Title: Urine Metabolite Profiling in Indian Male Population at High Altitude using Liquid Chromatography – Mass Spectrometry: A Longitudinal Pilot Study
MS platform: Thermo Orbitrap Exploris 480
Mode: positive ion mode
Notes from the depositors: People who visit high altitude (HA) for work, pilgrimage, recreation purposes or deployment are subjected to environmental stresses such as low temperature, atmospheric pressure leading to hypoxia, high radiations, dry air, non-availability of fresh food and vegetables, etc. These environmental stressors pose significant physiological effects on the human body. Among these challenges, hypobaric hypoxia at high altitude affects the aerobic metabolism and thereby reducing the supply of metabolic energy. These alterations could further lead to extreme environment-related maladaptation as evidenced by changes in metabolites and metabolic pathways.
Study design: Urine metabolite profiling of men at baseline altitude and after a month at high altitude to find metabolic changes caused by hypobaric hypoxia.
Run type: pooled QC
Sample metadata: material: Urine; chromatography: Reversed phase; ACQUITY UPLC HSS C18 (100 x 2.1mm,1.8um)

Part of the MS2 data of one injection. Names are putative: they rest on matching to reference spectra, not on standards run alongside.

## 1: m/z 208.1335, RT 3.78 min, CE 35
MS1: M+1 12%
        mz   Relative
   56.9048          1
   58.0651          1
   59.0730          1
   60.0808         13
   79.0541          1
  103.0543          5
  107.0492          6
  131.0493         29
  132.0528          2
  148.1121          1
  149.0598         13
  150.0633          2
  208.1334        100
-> Level 2: Phenylalanine betaine | C12H17NO2 | [M+H]+ | C[N+](C)(C)C(Cc1ccccc1)C(=O)[O-]. Class: Organic acids and derivatives / Carboxylic acids and derivatives.

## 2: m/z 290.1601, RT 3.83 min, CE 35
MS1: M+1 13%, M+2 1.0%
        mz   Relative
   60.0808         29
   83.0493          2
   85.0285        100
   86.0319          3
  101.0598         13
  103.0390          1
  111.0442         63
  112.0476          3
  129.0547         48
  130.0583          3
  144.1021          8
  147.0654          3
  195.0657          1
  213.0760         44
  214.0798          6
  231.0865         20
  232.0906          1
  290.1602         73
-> CAR 6:1;O2, C13H23NO6, [M+H]+ (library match). Belongs to acylcarnitine.

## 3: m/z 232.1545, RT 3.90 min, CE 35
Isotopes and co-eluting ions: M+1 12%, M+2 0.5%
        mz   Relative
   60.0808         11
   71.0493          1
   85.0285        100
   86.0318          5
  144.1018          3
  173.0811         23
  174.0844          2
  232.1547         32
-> Lipid CAR 4:0 (C11H21NO4, [M+H]+), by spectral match.

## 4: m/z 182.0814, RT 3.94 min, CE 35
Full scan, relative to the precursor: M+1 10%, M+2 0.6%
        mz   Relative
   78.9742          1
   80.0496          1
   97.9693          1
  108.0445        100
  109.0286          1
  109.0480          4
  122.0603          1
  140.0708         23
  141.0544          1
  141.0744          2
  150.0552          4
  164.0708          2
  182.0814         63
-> Composition C9H12NO3+; not identified further.

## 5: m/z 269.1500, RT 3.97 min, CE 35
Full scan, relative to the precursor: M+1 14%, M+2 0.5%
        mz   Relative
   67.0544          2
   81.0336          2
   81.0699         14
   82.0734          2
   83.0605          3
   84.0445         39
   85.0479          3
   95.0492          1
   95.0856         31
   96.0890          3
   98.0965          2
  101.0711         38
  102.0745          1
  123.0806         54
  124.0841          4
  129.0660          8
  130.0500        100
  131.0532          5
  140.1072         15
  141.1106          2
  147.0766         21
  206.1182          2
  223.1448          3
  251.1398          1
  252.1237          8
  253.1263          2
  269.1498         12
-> C13H21N2O4+; most likely C13H20N2O4 as [M+H]+. No structure assigned. Class: Carboxylic acids and derivatives.

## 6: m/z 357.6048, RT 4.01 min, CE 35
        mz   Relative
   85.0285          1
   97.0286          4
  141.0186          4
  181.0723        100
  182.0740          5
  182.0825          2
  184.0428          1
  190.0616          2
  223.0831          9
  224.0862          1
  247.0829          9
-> No confident match or formula.

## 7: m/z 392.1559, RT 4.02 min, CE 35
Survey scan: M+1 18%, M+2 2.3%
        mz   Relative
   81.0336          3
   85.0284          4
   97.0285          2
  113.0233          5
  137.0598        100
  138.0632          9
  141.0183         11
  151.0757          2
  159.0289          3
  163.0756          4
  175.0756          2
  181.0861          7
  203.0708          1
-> C16H26NO10+; most likely C16H22O10 as [M+NH4]+. No structure assigned. Class: Organooxygen compounds.

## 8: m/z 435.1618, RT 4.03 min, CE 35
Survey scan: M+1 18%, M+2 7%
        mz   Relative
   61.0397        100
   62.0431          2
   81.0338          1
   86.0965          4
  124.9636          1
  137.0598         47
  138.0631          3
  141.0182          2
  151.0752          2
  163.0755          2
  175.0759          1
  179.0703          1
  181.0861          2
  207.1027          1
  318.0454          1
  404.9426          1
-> Formula C17H26N2O11 ([M+H]+), rings plus double bonds: 6. No structure assigned.

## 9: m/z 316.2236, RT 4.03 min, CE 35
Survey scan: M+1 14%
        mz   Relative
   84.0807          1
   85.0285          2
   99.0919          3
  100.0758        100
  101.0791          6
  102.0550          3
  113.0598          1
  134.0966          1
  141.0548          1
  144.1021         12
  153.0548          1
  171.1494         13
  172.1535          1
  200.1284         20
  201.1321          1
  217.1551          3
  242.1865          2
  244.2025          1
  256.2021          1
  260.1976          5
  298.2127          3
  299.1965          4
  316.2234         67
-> C15H30N3O4+; most likely C15H29N3O4 as [M+H]+. No structure assigned.

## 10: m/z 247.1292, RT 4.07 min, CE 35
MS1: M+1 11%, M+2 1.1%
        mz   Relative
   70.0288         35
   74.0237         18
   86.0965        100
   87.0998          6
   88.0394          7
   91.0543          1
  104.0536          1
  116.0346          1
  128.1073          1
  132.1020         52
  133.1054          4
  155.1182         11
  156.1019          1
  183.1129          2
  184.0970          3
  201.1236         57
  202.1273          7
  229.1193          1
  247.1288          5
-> C10H19N2O5+; most likely C10H18N2O5 as [M+H]+. No structure assigned.
Candidates for C10H18N2O5 [M+H]+, with the chance of each: beta-Aspartylleucine, CC(C)CC(NC(=O)CC(N)C(=O)O)C(=O)O (0.43) | Asp-Ile, CCC(C)C(NC(=O)C(N)CC(=O)O)C(=O)O (0.03) | none of these (0.54)

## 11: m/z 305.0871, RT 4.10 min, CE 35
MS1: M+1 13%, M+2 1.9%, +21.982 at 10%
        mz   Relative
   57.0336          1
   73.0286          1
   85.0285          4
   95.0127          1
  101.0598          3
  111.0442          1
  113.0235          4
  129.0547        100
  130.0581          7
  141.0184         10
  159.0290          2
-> C12H17O9+; most likely C12H16O9 as [M+H]+. No structure assigned.
Candidates for C12H16O9 [M+H]+, with the chance of each: CC1=C(OC2OC(C(=O)O)C(O)C(O)C2O)C(=O)C(C)O1 (in silico) (0.16) | none of these (0.84)

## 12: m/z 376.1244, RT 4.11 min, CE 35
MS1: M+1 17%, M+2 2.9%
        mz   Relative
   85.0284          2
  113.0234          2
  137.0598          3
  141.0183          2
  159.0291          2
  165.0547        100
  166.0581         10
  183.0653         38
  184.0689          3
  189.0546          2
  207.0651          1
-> C15H22NO10+; most likely C15H18O10 as [M+NH4]+. No structure assigned. Class: Organooxygen compounds.
Candidates for C15H18O10 [M+NH4]+, with the chance of each: O=C(O)CCc1cc(O)cc(OC2OC(C(=O)O)C(O)C(O)C2O)c1 (0.08) | O=C(CCc1cc(O)cc(O)c1)OC1OC(C(=O)O)C(O)C(O)C1O (in silico) (0.03) | none of these (0.89)
